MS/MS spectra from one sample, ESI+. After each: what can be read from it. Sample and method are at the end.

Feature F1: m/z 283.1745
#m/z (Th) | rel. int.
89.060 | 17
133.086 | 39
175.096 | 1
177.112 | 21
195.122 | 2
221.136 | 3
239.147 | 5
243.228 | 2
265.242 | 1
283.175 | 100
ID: [M+H]+ of C12H26O7. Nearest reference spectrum Hexaethylene glycol, OCCOCCOCCOCCOCCOCCO; the fit is partial, so an isomer is as likely. Observed at 2.1 min.
Assigned peaks: 89.060 C4H9O2+ (C8H18O5 lost); 133.086 C6H13O3+ (C6H14O4 lost); 177.112 C8H17O4+ (C4H10O3 lost); 195.122 C8H19O5+ (C4H8O2 lost); 239.147 C10H23O6+ (C2H4O lost); 283.175 C12H27O7+ precursor

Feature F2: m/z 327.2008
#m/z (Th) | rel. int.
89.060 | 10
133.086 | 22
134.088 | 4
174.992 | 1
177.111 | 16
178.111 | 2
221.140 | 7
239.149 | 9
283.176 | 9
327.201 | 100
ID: Ion formula C14H31O8+; adduct and structure open. Possibly formed in the source. Observed at 2.3 min.
Assigned peaks: 89.060 C4H9O2+; 133.086 C6H13O3+ (C8H18O5 lost); 177.111 C8H17O4+ (C6H14O4 lost); 239.149 C10H23O6+ (C4H8O2 lost); 283.176 C12H27O7+ (C2H4O lost); 327.201 C14H31O8+ precursor

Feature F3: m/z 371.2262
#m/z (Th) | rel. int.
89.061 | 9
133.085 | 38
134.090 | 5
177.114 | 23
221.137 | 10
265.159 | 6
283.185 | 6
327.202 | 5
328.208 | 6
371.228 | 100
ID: Ion formula C16H35O9+; adduct and structure open. Observed at 2.3 min.
Assigned peaks: 89.061 C4H9O2+; 133.085 C6H13O3+; 221.137 C10H21O5+ (C6H14O4 lost); 327.202 C14H31O8+ (C2H4O lost); 371.228 C16H35O9+ precursor

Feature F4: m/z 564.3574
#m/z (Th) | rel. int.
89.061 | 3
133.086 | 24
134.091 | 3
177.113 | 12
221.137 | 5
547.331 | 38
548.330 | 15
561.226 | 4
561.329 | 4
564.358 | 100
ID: Ion formula C24H54NO13+; adduct and structure open. Observed at 2.7 min.
Assigned peaks: 133.086 C6H13O3+; 177.113 C8H17O4+; 221.137 C10H21O5+; 547.331 C24H51O13+ (NH3 lost); 548.330 C23H50NO13+ (CH4 lost); 564.358 C24H54NO13+ precursor

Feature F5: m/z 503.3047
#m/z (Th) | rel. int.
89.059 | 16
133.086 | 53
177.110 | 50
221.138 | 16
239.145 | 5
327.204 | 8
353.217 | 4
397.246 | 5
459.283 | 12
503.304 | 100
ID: Ion formula C22H47O12+; adduct and structure open. Class: Organooxygen compounds. Possibly formed in the source. Observed at 2.7 min.
Assigned peaks: 89.059 C4H9O2+; 133.086 C6H13O3+; 177.110 C8H17O4+; 221.138 C10H21O5+; 353.217 C16H33O8+ (C6H14O4 lost); 459.283 C20H43O11+ (C2H4O lost); 503.304 C22H47O12+ precursor

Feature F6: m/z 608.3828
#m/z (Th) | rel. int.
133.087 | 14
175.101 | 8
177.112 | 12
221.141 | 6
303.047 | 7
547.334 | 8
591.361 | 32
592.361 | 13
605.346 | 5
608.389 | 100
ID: Ion formula C26H58NO14+; adduct and structure open. Observed at 2.8 min.
Assigned peaks: 177.112 C8H17O4+; 547.334 C24H51O13+ (C2H7NO lost); 591.361 C26H55O14+ (NH3 lost); 608.389 C26H58NO14+ precursor

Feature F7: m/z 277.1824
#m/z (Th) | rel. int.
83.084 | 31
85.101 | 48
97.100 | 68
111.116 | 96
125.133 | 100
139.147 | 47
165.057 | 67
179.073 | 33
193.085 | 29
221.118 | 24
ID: Ion formula C14H29O3S+; adduct and structure open. Observed at 4.8 min.
Assigned peaks: 83.084 C6H11+ (C8H18O3S lost); 85.101 C6H13+ (C8H16O3S lost); 97.100 C7H13+ (C7H16O3S lost); 111.116 C8H15+ (C6H14O3S lost); 125.133 C9H17+ (C5H12O3S lost); 139.147 C10H19+ (C4H10O3S lost); 165.057 C6H13O3S+ (C8H16 lost); 179.073 C7H15O3S+ (C7H14 lost)

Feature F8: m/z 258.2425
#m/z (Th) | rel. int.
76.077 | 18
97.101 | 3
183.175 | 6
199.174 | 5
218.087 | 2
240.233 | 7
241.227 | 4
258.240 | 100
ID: Likely formula C15H31NO2 ([M+H]+, ion C15H32NO2+). Observed at 5.5 min.
Assigned peaks: 76.077 C3H10NO+ (C12H22O lost); 97.101 C7H13+ (C8H19NO2 lost); 183.175 C12H23O+ (C3H9NO lost); 240.233 C15H30NO+ (H2O lost); 258.240 C15H32NO2+ precursor
Chance of each structure for C15H31NO2 [M+H]+: Lauric isopropanolamide, CCCCCCCCCCCC(=O)NCC(C)O 20%; N-(3-hydroxypropyl)dodecanamide, CCCCCCCCCCCC(=O)NCCCO 3%; none of these 77%

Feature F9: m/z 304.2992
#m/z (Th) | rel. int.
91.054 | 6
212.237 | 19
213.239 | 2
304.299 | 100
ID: Benzododecinium, CCCCCCCCCCCC[N+](C)(C)Cc1ccccc1 or a close isomer (C21H38N, [M]+). Observed at 5.9 min.
Assigned peaks: 91.054 C7H7+; 212.237 C14H30N+ (C7H8 lost); 304.299 C21H38N+ precursor
Chance of each structure for C21H38N [M]+: Benzododecinium, CCCCCCCCCCCC[N+](C)(C)Cc1ccccc1 97%; none of these 3%

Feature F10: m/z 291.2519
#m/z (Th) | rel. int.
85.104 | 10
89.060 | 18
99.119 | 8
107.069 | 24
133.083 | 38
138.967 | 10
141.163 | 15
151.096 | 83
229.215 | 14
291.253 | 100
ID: Likely formula C16H34O4 ([M+H]+, ion C16H35O4+). Observed at 5.9 min.
Assigned peaks: 141.163 C10H21+ (C6H14O4 lost); 151.096 C6H15O4+ (C10H20 lost); 229.215 C14H29O2+ (C2H6O2 lost); 291.253 C16H35O4+ precursor
Chance of each structure for C16H34O4 [M+H]+: 2-[2-(2-decoxyethoxy)ethoxy]ethanol, CCCCCCCCCCOCCOCCOCCO 30%; 2-[2-[2-(2-methylnonoxy)ethoxy]ethoxy]ethanol, CCCCCCCC(C)COCCOCCOCCO 5%; 2-[2-[2-(3-methylnonoxy)ethoxy]ethoxy]ethanol, CCCCCCC(C)CCOCCOCCOCCO 4%; none of these 61%

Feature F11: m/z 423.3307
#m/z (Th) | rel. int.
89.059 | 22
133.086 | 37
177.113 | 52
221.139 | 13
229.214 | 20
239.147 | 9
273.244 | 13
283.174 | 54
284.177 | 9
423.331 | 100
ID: Likely formula C22H46O7 ([M+H]+, ion C22H47O7+). Class: Organooxygen compounds. Observed at 6.0 min.
Assigned peaks: 89.059 C4H9O2+; 133.086 C6H13O3+; 177.113 C8H17O4+; 221.139 C10H21O5+; 239.147 C10H23O6+ (C12H24O lost); 273.244 C16H33O3+ (C6H14O4 lost); 283.174 C12H27O7+ (C10H20 lost); 423.331 C22H47O7+ precursor
Chance of each structure for C22H46O7 [M+H]+: CCCCCCCCCCOCCOCCOCCOCCOCCOCCO 47%; CC(C)CCCCCCCOCCOCCOCCOCCOCCOCCO 4%; CCCCCC(CCC)COCCOCCOCCOCCOCCOCCO 4%; none of these 45%

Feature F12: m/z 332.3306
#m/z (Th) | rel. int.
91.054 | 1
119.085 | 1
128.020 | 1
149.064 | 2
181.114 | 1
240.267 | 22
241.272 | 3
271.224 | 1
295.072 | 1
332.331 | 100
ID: Benzyl-dimethyl-tetradecylammonium, CCCCCCCCCCCCCC[N+](C)(C)Cc1ccccc1 or a close isomer (C23H42N, [M]+). Observed at 6.5 min.
Assigned peaks: 91.054 C7H7+; 119.085 C9H11+; 240.267 C16H34N+ (C7H8 lost); 332.331 C23H42N+ precursor
Chance of each structure: Benzyl-dimethyl-tetradecylammonium, CCCCCCCCCCCCCC[N+](C)(C)Cc1ccccc1 as [M]+ 43%; N-benzylhexadecan-1-amine, CCCCCCCCCCCCCCCCNCc1ccccc1 as [M+H]+ 6%; N-benzyl-N-ethyltetradecan-1-amine, CCCCCCCCCCCCCCN(CC)Cc1ccccc1 as [M+H]+ 4%; benzyl-dodecyl-diethylazanium, CCCCCCCCCCCC[N+](CC)(CC)Cc1ccccc1 as [M]+ 3%; none of these 44%

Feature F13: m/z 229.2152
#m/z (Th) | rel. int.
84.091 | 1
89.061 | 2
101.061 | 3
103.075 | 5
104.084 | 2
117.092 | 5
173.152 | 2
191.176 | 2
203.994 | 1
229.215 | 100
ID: Likely formula C14H28O2 ([M+H]+, ion C14H29O2+). Observed at 7.0 min.
Assigned peaks: 101.061 C5H9O2+ (C9H20 lost); 103.075 C5H11O2+ (C9H18 lost); 117.092 C6H13O2+ (C8H16 lost); 173.152 C10H21O2+ (C4H8 lost); 229.215 C14H29O2+ precursor

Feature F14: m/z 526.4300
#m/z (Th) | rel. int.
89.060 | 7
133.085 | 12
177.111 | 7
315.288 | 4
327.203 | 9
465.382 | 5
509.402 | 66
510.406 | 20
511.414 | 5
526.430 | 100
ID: Likely formula C27H56O8 ([M+NH4]+, ion C27H60NO8+). Observed at 7.0 min.
Assigned peaks: 327.203 C14H31O8+ (C13H29N lost); 509.402 C27H57O8+ (NH3 lost); 526.430 C27H60NO8+ precursor
Chance of each structure for C27H56O8 [M+NH4]+: CCCCCCCCCCCCCOCCOCCOCCOCCOCCOCCOCCO 23%; CC(C)CCCCCCCCCCOCCOCCOCCOCCOCCOCCOCCO 16%; none of these 61%

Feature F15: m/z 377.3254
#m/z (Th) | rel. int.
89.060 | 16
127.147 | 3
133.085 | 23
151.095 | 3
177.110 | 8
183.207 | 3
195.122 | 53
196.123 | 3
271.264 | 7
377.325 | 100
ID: Likely formula C21H44O5 ([M+H]+, ion C21H45O5+). Observed at 7.1 min.
Assigned peaks: 127.147 C9H19+; 151.095 C6H15O4+; 195.122 C8H19O5+ (C13H26 lost); 271.264 C17H35O2+ (C4H10O3 lost); 377.325 C21H45O5+ precursor
Chance of each structure for C21H44O5 [M+H]+: 2-[2-[2-(2-tridecoxyethoxy)ethoxy]ethoxy]ethanol, CCCCCCCCCCCCCOCCOCCOCCOCCO 43%; 2-[2-[2-[2-(11-methyldodecoxy)ethoxy]ethoxy]ethoxy]ethanol, CC(C)CCCCCCCCCCOCCOCCOCCOCCO 5%; none of these 52%

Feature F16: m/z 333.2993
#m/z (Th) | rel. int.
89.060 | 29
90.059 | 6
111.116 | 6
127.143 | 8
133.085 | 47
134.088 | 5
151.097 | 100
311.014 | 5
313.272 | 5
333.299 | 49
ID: Likely formula C19H40O4 ([M+H]+, ion C19H41O4+). Class: Organooxygen compounds. Observed at 7.1 min.
Assigned peaks: 111.116 C8H15+; 151.097 C6H15O4+ (C13H26 lost); 333.299 C19H41O4+ precursor
Chance of each structure for C19H40O4 [M+H]+: 2-[2-(2-tridecoxyethoxy)ethoxy]ethanol, CCCCCCCCCCCCCOCCOCCOCCO 51%; 2-[2-[2-(11-methyldodecoxy)ethoxy]ethoxy]ethanol, CC(C)CCCCCCCCCCOCCOCCOCCO 5%; none of these 44%

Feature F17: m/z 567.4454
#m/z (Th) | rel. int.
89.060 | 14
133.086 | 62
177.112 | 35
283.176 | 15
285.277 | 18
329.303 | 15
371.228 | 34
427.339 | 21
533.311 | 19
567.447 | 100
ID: Likely formula C30H62O9 ([M+H]+, ion C30H63O9+). Class: Organooxygen compounds. Observed at 7.4 min.
Assigned peaks: 89.060 C4H9O2+; 133.086 C6H13O3+; 177.112 C8H17O4+; 283.176 C12H27O7+; 285.277 C18H37O2+; 329.303 C20H41O3+; 371.228 C16H35O9+ (C14H28 lost); 567.447 C30H63O9+ precursor
Chance of each structure for C30H62O9 [M+H]+: CCCCCCCCCCCCCCOCCOCCOCCOCCOCCOCCOCCOCCO 43%; none of these 57%

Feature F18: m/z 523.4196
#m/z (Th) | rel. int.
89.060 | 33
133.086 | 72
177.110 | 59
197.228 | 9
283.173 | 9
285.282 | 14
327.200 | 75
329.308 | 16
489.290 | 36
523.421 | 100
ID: Likely formula C28H58O8 ([M+H]+, ion C28H59O8+). Observed at 7.4 min.
Assigned peaks: 283.173 C12H27O7+; 327.200 C14H31O8+ (C14H28 lost); 523.421 C28H59O8+ precursor
Chance of each structure for C28H58O8 [M+H]+: CCCCCCCCCCCCCCOCCOCCOCCOCCOCCOCCOCCO 45%; none of these 55%

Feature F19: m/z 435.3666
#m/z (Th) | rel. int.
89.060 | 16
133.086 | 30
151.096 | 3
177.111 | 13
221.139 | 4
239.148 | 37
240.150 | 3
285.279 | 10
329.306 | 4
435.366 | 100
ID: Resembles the [M+H]+ spectrum of Laureth-5 (CCCCCCCCCCCCOCCOCCOCCOCCOCCO, m/z 407.3367); the precursor differs by +C2H4. Formula C24H50O6, [M+H]+. Probably C2H4 more (chain two carbons longer, or two methyls); the site is not known. The scaffold is a hypothesis. Observed at 7.4 min.
Assigned peaks: 151.096 C6H15O4+; 239.148 C10H23O6+ (C14H28 lost); 435.366 C24H51O6+ precursor

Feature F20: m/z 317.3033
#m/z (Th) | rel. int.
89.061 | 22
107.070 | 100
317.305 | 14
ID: Likely formula C19H40O3 ([M+H]+, ion C19H41O3+). Observed at 7.8 min.
Assigned peaks: 107.070 C4H11O3+; 317.305 C19H41O3+ precursor
Chance of each structure for C19H40O3 [M+H]+: 2-(2-pentadecoxyethoxy)ethanol, CCCCCCCCCCCCCCCOCCOCCO 50%; 2-[2-(3,7,11-trimethyldodecoxy)ethoxy]ethanol, CC(C)CCCC(C)CCCC(C)CCOCCOCCO 4%; none of these 46%

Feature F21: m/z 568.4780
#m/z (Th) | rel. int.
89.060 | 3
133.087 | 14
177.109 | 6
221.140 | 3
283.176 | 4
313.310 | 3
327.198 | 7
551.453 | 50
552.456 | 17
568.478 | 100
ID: Ion formula C30H66NO8+; adduct and structure open. Observed at 8.0 min.
Assigned peaks: 283.176 C12H27O7+; 551.453 C30H63O8+ (NH3 lost); 568.478 C30H66NO8+ precursor

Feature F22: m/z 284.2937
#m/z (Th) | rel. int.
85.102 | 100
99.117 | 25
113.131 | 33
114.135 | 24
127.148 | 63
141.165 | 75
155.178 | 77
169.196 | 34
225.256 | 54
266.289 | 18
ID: Ion formula C18H38NO+; adduct and structure open. Observed at 8.1 min.
Assigned peaks: 85.102 C6H13+ (C12H25NO lost); 99.117 C7H15+ (C11H23NO lost); 113.131 C8H17+ (C10H21NO lost); 127.148 C9H19+ (C9H19NO lost); 141.165 C10H21+ (C8H17NO lost); 155.178 C11H23+ (C7H15NO lost); 169.196 C12H25+ (C6H13NO lost); 225.256 C16H33+ (C2H5NO lost)

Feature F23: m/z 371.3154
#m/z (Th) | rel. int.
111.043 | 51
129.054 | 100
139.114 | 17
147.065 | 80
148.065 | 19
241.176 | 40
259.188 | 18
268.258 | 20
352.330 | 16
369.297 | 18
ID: Ion formula C22H43O4+; adduct and structure open. Observed at 8.5 min.
Assigned peaks: 111.043 C6H7O2+; 129.054 C6H9O3+; 147.065 C6H11O4+; 259.188 C14H27O4+ (C8H16 lost)

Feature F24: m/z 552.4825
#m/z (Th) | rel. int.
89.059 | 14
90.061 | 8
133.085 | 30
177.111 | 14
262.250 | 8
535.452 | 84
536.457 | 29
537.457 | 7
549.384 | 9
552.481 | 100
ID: Likely formula C30H62O7 ([M+NH4]+, ion C30H66NO7+). Observed at 8.6 min.
Assigned peaks: 535.452 C30H63O7+ (NH3 lost); 552.481 C30H66NO7+ precursor
Chance of each structure for C30H62O7 [M+NH4]+: CCCCCCCCCCCCCCCCCCOCCOCCOCCOCCOCCOCCO 49%; none of these 51%

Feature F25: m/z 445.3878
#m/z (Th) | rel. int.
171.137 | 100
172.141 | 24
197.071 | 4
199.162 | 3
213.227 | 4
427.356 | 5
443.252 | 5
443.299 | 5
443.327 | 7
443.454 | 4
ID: Ion formula C26H53O5+; adduct and structure open. Observed at 8.9 min.
Assigned peaks: 171.137 C10H19O2+

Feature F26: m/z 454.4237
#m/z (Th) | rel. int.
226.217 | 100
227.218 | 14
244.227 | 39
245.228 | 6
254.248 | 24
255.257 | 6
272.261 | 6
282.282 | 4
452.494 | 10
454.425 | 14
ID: Likely formula C28H55NO3 ([M+H]+, ion C28H56NO3+). Observed at 9.2 min.
Assigned peaks: 226.217 C14H28NO+; 244.227 C14H30NO2+; 245.228 C18H29+; 254.248 C16H32NO+; 454.425 C28H56NO3+ precursor
Chance of each structure for C28H55NO3 [M+H]+: CCCCCCCCCCCCCC(=O)OCCNC(=O)CCCCCCCCCCC (in silico) 16%; N-dodecanoyl-N-(2-hydroxyethyl)tetradecanamide, CCCCCCCCCCCCCC(=O)N(CCO)C(=O)CCCCCCCCCCC 4%; none of these 80%

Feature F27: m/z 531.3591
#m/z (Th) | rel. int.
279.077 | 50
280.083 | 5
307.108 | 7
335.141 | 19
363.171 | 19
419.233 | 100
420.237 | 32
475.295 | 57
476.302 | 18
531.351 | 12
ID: Likely formula C32H51O4P ([M+H]+, ion C32H52O4P+). Observed at 9.3 min.
Assigned peaks: 279.077 C14H16O4P+; 307.108 C16H20O4P+; 335.141 C18H24O4P+ (C14H28 lost); 363.171 C20H28O4P+ (C12H24 lost); 419.233 C24H36O4P+ (C8H16 lost); 475.295 C28H44O4P+ (C4H8 lost)
Chance of each structure for C32H51O4P [M+H]+: CCOP(=O)(Oc1c(C(C)(C)C)cc(C)cc1C(C)(C)C)Oc1c(C(C)(C)C)cc(C)cc1C(C)(C)C (in silico) 9%; bis(2,4-ditert-butyl-6-methylphenyl) ethyl phosphate, CCOP(=O)(Oc1c(C)cc(C(C)(C)C)cc1C(C)(C)C)Oc1c(C)cc(C(C)(C)C)cc1C(C)(C)C 8%; none of these 83%

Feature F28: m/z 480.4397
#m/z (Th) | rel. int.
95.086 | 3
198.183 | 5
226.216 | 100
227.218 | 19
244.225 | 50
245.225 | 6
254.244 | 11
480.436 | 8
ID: Ion formula C30H58NO3+; adduct and structure open. Observed at 9.3 min.
Assigned peaks: 198.183 C12H24NO+; 226.216 C14H28NO+; 244.225 C14H30NO2+; 245.225 C18H29+; 480.436 C30H58NO3+ precursor

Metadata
Organism: Homo sapiens
MS platform: maXis
Preparation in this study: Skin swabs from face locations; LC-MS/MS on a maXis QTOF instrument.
Sample: material: facial skin swab; time: day 14, 88 hours after use; treatment: Colgate facial cleanser
Project: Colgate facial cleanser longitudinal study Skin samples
Keywords: Facial cleanser, skin, temporal
Repository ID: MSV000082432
